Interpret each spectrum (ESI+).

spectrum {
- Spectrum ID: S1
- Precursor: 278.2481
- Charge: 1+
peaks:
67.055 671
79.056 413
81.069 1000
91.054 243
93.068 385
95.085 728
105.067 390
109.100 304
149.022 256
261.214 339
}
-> Ion formula C18H32NO+; adduct and structure open. It comes off at 7.9 min.
Assigned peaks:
  m/z 109.100 C8H13+
  m/z 95.085 C7H11+
  m/z 91.054 C7H7+
  m/z 81.069 C6H9+
  m/z 67.055 C5H7+

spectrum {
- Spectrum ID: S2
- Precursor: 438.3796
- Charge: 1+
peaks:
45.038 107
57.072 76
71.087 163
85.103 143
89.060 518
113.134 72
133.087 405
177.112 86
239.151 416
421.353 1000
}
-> Ion C23H52NO6+, likely [M+NH4]+ of C23H48O6; structure open. Class: Organooxygen compounds. It comes off at 8.0 min.
Candidates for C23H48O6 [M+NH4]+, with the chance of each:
  2-[2-[2-[2-(2-tridecoxyethoxy)ethoxy]ethoxy]ethoxy]ethanol, CCCCCCCCCCCCCOCCOCCOCCOCCOCCO (0.13)
  CC(C)CCCCCCCCCCOCCOCCOCCOCCOCCO (0.09)
  CCCCCCCCCCC(C)COCCOCCOCCOCCOCCO (in silico) (0.03)
  other (0.75)
Assigned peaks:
  m/z 421.353 C23H49O6+ loss of NH3
  m/z 71.087 C5H11+

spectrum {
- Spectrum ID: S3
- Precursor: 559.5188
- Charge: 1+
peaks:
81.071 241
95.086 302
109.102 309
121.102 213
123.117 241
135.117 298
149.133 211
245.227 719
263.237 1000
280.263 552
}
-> Ion formula C36H67N2O2+; adduct and structure open. It comes off at 8.4 min.
Assigned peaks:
  m/z 280.263 C18H34NO+
  m/z 263.237 C18H31O+
  m/z 245.227 C18H29+
  m/z 149.133 C11H17+
  m/z 135.117 C10H15+
  m/z 123.117 C9H15+
  m/z 121.102 C9H13+
  m/z 109.102 C8H13+
  m/z 95.086 C7H11+
  m/z 81.071 C6H9+

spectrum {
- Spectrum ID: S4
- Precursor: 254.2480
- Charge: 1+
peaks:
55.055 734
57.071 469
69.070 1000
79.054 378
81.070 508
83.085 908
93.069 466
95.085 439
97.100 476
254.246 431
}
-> Ion formula C16H32NO+; adduct and structure open. It comes off at 8.1 min.
Assigned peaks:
  m/z 254.246 precursor
  m/z 97.100 C7H13+
  m/z 95.085 C7H11+
  m/z 93.069 C7H9+
  m/z 83.085 C6H11+
  m/z 81.070 C6H9+
  m/z 79.054 C6H7+
  m/z 69.070 C5H9+
  m/z 57.071 C4H9+
  m/z 55.055 C4H7+

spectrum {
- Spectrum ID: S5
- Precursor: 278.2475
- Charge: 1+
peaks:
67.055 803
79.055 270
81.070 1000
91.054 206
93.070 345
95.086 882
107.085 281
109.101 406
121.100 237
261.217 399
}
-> Ion formula C18H32NO+; adduct and structure open. Class: Fatty Acyls. It comes off at 8.1 min.
Assigned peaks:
  m/z 121.100 C9H13+
  m/z 109.101 C8H13+
  m/z 107.085 C8H11+
  m/z 95.086 C7H11+
  m/z 93.070 C7H9+
  m/z 91.054 C7H7+
  m/z 81.070 C6H9+
  m/z 79.055 C6H7+
  m/z 67.055 C5H7+

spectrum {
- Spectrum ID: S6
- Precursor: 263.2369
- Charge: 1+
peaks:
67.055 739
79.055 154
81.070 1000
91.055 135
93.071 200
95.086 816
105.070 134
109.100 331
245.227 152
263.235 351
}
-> Ion formula C18H31O+; adduct and structure open. Class: Fatty Acyls. It comes off at 8.4 min.
Assigned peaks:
  m/z 263.235 precursor
  m/z 245.227 C18H29+ loss of H2O
  m/z 109.100 C8H13+
  m/z 105.070 C8H9+
  m/z 95.086 C7H11+
  m/z 93.071 C7H9+
  m/z 91.055 C7H7+
  m/z 81.070 C6H9+
  m/z 79.055 C6H7+
  m/z 67.055 C5H7+

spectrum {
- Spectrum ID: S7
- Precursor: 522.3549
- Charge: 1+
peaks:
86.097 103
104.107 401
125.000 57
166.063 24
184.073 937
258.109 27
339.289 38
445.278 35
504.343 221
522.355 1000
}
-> Lipid: LPC 18:1 (C26H52NO7P, [M+H]+). It comes off at 8.3 min.
Assigned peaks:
  m/z 522.355 precursor
  m/z 504.343 C26H51NO6P+ loss of H2O
  m/z 339.289 C21H39O3+
  m/z 184.073 C5H15NO4P+
  m/z 125.000 C2H6O4P+
  m/z 104.107 C5H14NO+
  m/z 86.097 C5H12N+

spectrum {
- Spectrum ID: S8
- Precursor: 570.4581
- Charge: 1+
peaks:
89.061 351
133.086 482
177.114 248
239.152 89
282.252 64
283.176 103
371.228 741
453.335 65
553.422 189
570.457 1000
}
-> Ion formula C29H64NO9+; adduct and structure open. Class: Organooxygen compounds. It comes off at 8.2 min.
Assigned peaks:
  m/z 570.457 precursor
  m/z 371.228 C16H35O9+
  m/z 283.176 C12H27O7+
  m/z 239.152 C13H21NO3+•
  m/z 177.114 C11H15NO+•
  m/z 133.086 C6H13O3+
  m/z 89.061 C4H9O2+

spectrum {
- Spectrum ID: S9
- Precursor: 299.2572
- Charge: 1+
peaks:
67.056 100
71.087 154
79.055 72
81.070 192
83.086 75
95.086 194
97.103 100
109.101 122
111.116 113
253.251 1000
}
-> Ion formula C18H35O3+; adduct and structure open. Class: Fatty Acyls. It comes off at 8.6 min.
Assigned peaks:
  m/z 253.251 C17H33O+ loss of CH2O2
  m/z 111.116 C8H15+
  m/z 109.101 C8H13+
  m/z 95.086 C7H11+
  m/z 83.086 C6H11+
  m/z 81.070 C6H9+
  m/z 79.055 C6H7+
  m/z 67.056 C5H7+

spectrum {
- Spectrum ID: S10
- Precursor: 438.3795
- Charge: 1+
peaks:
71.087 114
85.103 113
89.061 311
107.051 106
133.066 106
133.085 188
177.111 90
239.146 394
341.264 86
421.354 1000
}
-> Ion C23H52NO6+, likely [M+NH4]+ of C23H48O6; structure open. Class: Organooxygen compounds. It comes off at 7.9 min.
Candidates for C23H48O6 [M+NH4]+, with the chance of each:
  2-[2-[2-[2-(2-tridecoxyethoxy)ethoxy]ethoxy]ethoxy]ethanol, CCCCCCCCCCCCCOCCOCCOCCOCCOCCO (0.13)
  CC(C)CCCCCCCCCCOCCOCCOCCOCCOCCO (0.09)
  CCCCCCCCCCC(C)COCCOCCOCCOCCOCCO (in silico) (0.03)
  other (0.75)
Assigned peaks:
  m/z 421.354 C23H49O6+ loss of NH3
  m/z 133.066 C9H9O+

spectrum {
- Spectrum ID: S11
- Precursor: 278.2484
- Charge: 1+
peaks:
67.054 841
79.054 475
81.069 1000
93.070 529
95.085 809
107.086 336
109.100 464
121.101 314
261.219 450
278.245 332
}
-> Ion formula C18H32NO+; adduct and structure open. Class: Fatty Acyls. It comes off at 7.9 min.
Assigned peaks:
  m/z 278.245 precursor
  m/z 261.219 C18H29O+ loss of NH3
  m/z 121.101 C9H13+
  m/z 109.100 C8H13+
  m/z 107.086 C8H11+
  m/z 95.085 C7H11+
  m/z 93.070 C7H9+
  m/z 81.069 C6H9+
  m/z 79.054 C6H7+
  m/z 67.054 C5H7+

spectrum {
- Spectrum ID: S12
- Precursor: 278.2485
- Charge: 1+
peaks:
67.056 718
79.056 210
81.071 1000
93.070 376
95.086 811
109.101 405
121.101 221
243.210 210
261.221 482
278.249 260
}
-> Ion formula C18H32NO+; adduct and structure open. Class: Fatty Acyls. It comes off at 8.0 min.
Assigned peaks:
  m/z 278.249 precursor
  m/z 261.221 C18H29O+ loss of NH3
  m/z 243.210 C18H27+ loss of H2O + NH3
  m/z 121.101 C9H13+
  m/z 109.101 C8H13+
  m/z 95.086 C7H11+
  m/z 93.070 C7H9+
  m/z 81.071 C6H9+

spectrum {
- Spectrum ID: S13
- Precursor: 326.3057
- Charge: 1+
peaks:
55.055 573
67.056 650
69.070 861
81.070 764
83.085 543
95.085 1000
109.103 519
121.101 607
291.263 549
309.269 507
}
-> Ion formula C20H40NO2+; adduct and structure open. It comes off at 8.1 min.
Assigned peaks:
  m/z 121.101 C9H13+
  m/z 95.085 C7H11+
  m/z 83.085 C6H11+
  m/z 81.070 C6H9+
  m/z 69.070 C5H9+
  m/z 55.055 C4H7+

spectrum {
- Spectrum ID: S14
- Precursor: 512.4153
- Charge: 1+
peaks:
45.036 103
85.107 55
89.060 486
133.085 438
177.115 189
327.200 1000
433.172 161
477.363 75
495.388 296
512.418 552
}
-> Ion C26H58NO8+, likely [M+NH4]+ of C26H54O8; structure open. Class: Organooxygen compounds. It comes off at 7.9 min.
Candidates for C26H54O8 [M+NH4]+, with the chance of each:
  Dodecylheptaglycol, CCCCCCCCCCCCOCCOCCOCCOCCOCCOCCOCCO (0.18)
  CCCCCCCCCCC(C)OCCOCCOCCOCCOCCOCCOCCO (in silico) (0.07)
  CCCCCCCC(CCCC)OCCOCCOCCOCCOCCOCCOCCO (0.06)
  other (0.69)
Assigned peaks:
  m/z 512.418 precursor
  m/z 495.388 C26H55O8+ loss of NH3
  m/z 327.200 C14H31O8+
  m/z 177.115 C11H15NO+•
  m/z 133.085 C6H13O3+
  m/z 89.060 C4H9O2+

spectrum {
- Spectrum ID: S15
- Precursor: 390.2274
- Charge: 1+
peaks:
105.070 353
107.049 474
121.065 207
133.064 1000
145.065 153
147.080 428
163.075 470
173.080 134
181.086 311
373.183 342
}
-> Ion formula C22H32NO5+; adduct and structure open. It comes off at 8.2 min.
Assigned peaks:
  m/z 181.086 C10H13O3+
  m/z 173.080 C8H13O4+
  m/z 163.075 C10H11O2+
  m/z 147.080 C10H11O+
  m/z 145.065 C10H9O+
  m/z 133.064 C9H9O+
  m/z 121.065 C8H9O+
  m/z 107.049 C7H7O+
  m/z 105.070 C8H9+

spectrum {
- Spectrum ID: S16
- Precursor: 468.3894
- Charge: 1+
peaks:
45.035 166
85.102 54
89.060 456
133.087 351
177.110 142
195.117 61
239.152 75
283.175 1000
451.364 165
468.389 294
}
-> Ion C24H54NO7+, likely [M+NH4]+ of C24H50O7; structure open. Class: Organooxygen compounds. It comes off at 7.9 min.
Candidates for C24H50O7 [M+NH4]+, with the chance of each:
  Hexaethylene glycol monododecyl ether, CCCCCCCCCCCCOCCOCCOCCOCCOCCOCCO (0.45)
  CCCCCCCCCCC(C)OCCOCCOCCOCCOCCOCCO (in silico) (0.04)
  CCCCCCCC(CCCC)OCCOCCOCCOCCOCCOCCO (0.03)
  other (0.48)
Assigned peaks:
  m/z 468.389 precursor
  m/z 451.364 C24H51O7+ loss of NH3
  m/z 283.175 C12H27O7+
  m/z 85.102 C6H13+

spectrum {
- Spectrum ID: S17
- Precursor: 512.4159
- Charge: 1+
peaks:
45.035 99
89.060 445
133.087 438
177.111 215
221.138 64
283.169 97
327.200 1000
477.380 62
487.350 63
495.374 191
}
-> Ion C26H58NO8+, likely [M+NH4]+ of C26H54O8; structure open. Class: Organooxygen compounds. It comes off at 7.9 min.
Candidates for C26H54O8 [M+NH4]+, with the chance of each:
  Dodecylheptaglycol, CCCCCCCCCCCCOCCOCCOCCOCCOCCOCCOCCO (0.18)
  CCCCCCCCCCC(C)OCCOCCOCCOCCOCCOCCOCCO (in silico) (0.07)
  CCCCCCCC(CCCC)OCCOCCOCCOCCOCCOCCOCCO (0.06)
  other (0.69)
Assigned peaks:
  m/z 477.380 C26H53O7+ loss of H2O + NH3
  m/z 327.200 C14H31O8+
  m/z 221.138 C10H21O5+
  m/z 177.111 C8H17O4+
  m/z 133.087 C6H13O3+
  m/z 89.060 C4H9O2+

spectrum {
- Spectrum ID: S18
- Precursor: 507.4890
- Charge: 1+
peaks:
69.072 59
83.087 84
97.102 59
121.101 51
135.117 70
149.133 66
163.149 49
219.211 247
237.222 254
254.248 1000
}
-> Ion formula C32H63N2O2+; adduct and structure open. It comes off at 8.1 min.
Assigned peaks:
  m/z 254.248 C16H32NO+
  m/z 237.222 C16H29O+
  m/z 219.211 C16H27+
  m/z 163.149 C12H19+
  m/z 149.133 C11H17+
  m/z 135.117 C10H15+
  m/z 121.101 C9H13+
  m/z 97.102 C7H13+
  m/z 83.087 C6H11+

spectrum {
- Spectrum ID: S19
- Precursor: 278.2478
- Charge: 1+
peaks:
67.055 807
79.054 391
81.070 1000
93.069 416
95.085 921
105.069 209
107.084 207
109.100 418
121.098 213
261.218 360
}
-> Ion formula C18H32NO+; adduct and structure open. Class: Fatty Acyls. It comes off at 8.0 min.
Assigned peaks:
  m/z 109.100 C8H13+
  m/z 107.084 C8H11+
  m/z 105.069 C8H9+
  m/z 95.085 C7H11+
  m/z 93.069 C7H9+
  m/z 81.070 C6H9+
  m/z 79.054 C6H7+
  m/z 67.055 C5H7+

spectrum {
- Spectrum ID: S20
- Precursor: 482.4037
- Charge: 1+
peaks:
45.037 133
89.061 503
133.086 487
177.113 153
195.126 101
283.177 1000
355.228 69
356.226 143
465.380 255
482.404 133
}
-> Ion C25H56NO7+, likely [M+NH4]+ of C25H52O7; structure open. Class: Organooxygen compounds. It comes off at 8.3 min.
Candidates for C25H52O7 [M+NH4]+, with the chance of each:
  CCCCCCCCCCCCCOCCOCCOCCOCCOCCOCCO (0.22)
  CCCCCCCCCCCC(C)OCCOCCOCCOCCOCCOCCO (in silico) (0.10)
  other (0.68)
Assigned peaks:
  m/z 482.404 precursor
  m/z 465.380 C25H53O7+ loss of NH3
  m/z 283.177 C12H27O7+
  m/z 195.126 C11H17NO2+•

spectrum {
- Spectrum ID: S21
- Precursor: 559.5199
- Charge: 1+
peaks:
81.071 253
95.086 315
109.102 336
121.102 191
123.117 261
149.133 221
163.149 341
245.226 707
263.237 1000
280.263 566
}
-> Ion formula C36H67N2O2+; adduct and structure open. It comes off at 8.4 min.
Assigned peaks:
  m/z 280.263 C18H34NO+
  m/z 263.237 C18H31O+
  m/z 245.226 C18H29+
  m/z 163.149 C12H19+
  m/z 149.133 C11H17+
  m/z 123.117 C9H15+
  m/z 121.102 C9H13+
  m/z 109.102 C8H13+
  m/z 95.086 C7H11+
  m/z 81.071 C6H9+

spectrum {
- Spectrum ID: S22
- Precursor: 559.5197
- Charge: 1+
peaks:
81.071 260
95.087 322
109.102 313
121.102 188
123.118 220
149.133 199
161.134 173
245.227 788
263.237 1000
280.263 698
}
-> Ion formula C36H67N2O2+; adduct and structure open. It comes off at 8.3 min.
Assigned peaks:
  m/z 280.263 C18H34NO+
  m/z 263.237 C18H31O+
  m/z 245.227 C18H29+
  m/z 161.134 C12H17+
  m/z 149.133 C11H17+
  m/z 123.118 C9H15+
  m/z 121.102 C9H13+
  m/z 109.102 C8H13+
  m/z 95.087 C7H11+

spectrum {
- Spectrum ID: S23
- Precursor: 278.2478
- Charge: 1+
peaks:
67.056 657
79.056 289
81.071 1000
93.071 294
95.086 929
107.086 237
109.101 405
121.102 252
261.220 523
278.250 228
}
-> Ion formula C18H32NO+; adduct and structure open. Class: Fatty Acyls. It comes off at 8.0 min.
Assigned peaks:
  m/z 278.250 precursor
  m/z 261.220 C18H29O+ loss of NH3
  m/z 121.102 C9H13+
  m/z 109.101 C8H13+
  m/z 107.086 C8H11+
  m/z 95.086 C7H11+
  m/z 93.071 C7H9+
  m/z 81.071 C6H9+

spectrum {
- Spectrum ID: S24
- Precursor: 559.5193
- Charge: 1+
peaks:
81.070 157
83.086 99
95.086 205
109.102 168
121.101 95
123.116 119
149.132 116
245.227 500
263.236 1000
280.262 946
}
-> Ion formula C36H67N2O2+; adduct and structure open. It comes off at 8.3 min.
Assigned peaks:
  m/z 280.262 C18H34NO+
  m/z 263.236 C18H31O+
  m/z 245.227 C18H29+
  m/z 149.132 C11H17+
  m/z 123.116 C9H15+
  m/z 121.101 C9H13+
  m/z 109.102 C8H13+
  m/z 95.086 C7H11+
  m/z 83.086 C6H11+
  m/z 81.070 C6H9+

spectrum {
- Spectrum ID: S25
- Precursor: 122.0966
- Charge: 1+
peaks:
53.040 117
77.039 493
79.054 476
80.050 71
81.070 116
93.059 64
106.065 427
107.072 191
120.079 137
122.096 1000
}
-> Ion C8H12N+, likely [M+H]+ of C8H11N; structure open. Class: Pyridines and derivatives. It comes off at 8.6 min.
Candidates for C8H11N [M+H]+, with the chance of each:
  2,4,6-Trimethylpyridine, Cc1cc(C)nc(C)c1 (0.28)
  2,3,6-trimethylpyridine, Cc1ccc(C)c(C)n1 (0.06)
  2,3,5-Trimethylpyridine, Cc1cnc(C)c(C)c1 (0.04)
  other (0.62)
Assigned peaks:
  m/z 122.096 precursor
  m/z 107.072 C7H9N+•
  m/z 106.065 C7H8N+ loss of CH4
  m/z 81.070 C6H9+ loss of C2H3N
  m/z 80.050 C5H6N+ loss of C3H6
  m/z 79.054 C6H7+ loss of C2H5N
  m/z 77.039 C6H5+ loss of C2H7N
  m/z 53.040 C4H5+ loss of C4H7N

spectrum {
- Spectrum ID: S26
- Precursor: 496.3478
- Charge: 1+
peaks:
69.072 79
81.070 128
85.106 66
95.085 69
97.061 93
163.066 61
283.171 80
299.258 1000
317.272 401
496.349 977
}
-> Ion formula C24H50NO9+; adduct and structure open. Class: Glycerolipids. It comes off at 7.9 min.
Assigned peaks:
  m/z 496.349 precursor
  m/z 317.272 C21H35NO+•
  m/z 299.258 C18H35O3+
  m/z 95.085 C7H11+
  m/z 81.070 C6H9+

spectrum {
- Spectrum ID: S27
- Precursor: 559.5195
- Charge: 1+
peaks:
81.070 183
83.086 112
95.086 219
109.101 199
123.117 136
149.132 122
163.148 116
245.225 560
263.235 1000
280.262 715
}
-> Ion formula C36H67N2O2+; adduct and structure open. It comes off at 8.3 min.
Assigned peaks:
  m/z 280.262 C18H34NO+
  m/z 263.235 C18H31O+
  m/z 245.225 C18H29+
  m/z 163.148 C12H19+
  m/z 149.132 C11H17+
  m/z 123.117 C9H15+
  m/z 109.101 C8H13+
  m/z 95.086 C7H11+
  m/z 83.086 C6H11+
  m/z 81.070 C6H9+

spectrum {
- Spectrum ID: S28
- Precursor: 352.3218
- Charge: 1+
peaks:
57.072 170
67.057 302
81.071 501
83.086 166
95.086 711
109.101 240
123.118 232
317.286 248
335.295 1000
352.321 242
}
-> Ion C22H42NO2+, likely [M+NH4]+ of C22H38O2; structure open. Class: Fatty Acyls. It comes off at 8.1 min.
Assigned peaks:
  m/z 352.321 precursor
  m/z 335.295 C22H39O2+ loss of NH3
  m/z 317.286 C22H37O+ loss of H2O + NH3
  m/z 123.118 C9H15+
  m/z 109.101 C8H13+
  m/z 95.086 C7H11+
  m/z 83.086 C6H11+
  m/z 81.071 C6H9+

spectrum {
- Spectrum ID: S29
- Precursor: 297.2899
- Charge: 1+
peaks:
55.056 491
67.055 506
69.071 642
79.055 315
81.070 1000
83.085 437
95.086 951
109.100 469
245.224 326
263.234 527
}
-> Ion formula C18H37N2O+; adduct and structure open. This ion alone may not settle the call. It comes off at 8.3 min.
Assigned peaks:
  m/z 95.086 C7H11+
  m/z 83.085 C6H11+
  m/z 81.070 C6H9+
  m/z 79.055 C6H7+
  m/z 69.071 C5H9+
  m/z 67.055 C5H7+

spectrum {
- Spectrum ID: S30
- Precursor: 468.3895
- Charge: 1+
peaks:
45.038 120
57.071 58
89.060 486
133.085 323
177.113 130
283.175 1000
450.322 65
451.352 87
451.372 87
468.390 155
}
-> Ion C24H54NO7+, likely [M+NH4]+ of C24H50O7; structure open. Class: Organooxygen compounds. It comes off at 7.9 min.
Candidates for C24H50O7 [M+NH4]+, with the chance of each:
  Hexaethylene glycol monododecyl ether, CCCCCCCCCCCCOCCOCCOCCOCCOCCOCCO (0.45)
  CCCCCCCCCCC(C)OCCOCCOCCOCCOCCOCCO (in silico) (0.04)
  CCCCCCCC(CCCC)OCCOCCOCCOCCOCCOCCO (0.03)
  other (0.48)
Assigned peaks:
  m/z 468.390 precursor
  m/z 283.175 C12H27O7+
  m/z 57.071 C4H9+

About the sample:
Source given for the study: unidentified soil organisms
MS platform: TripleTOF 5600
Method: positive mode, TripleTOF 5600
Material: soil
Dataset: Nitrogen deposition soil samples
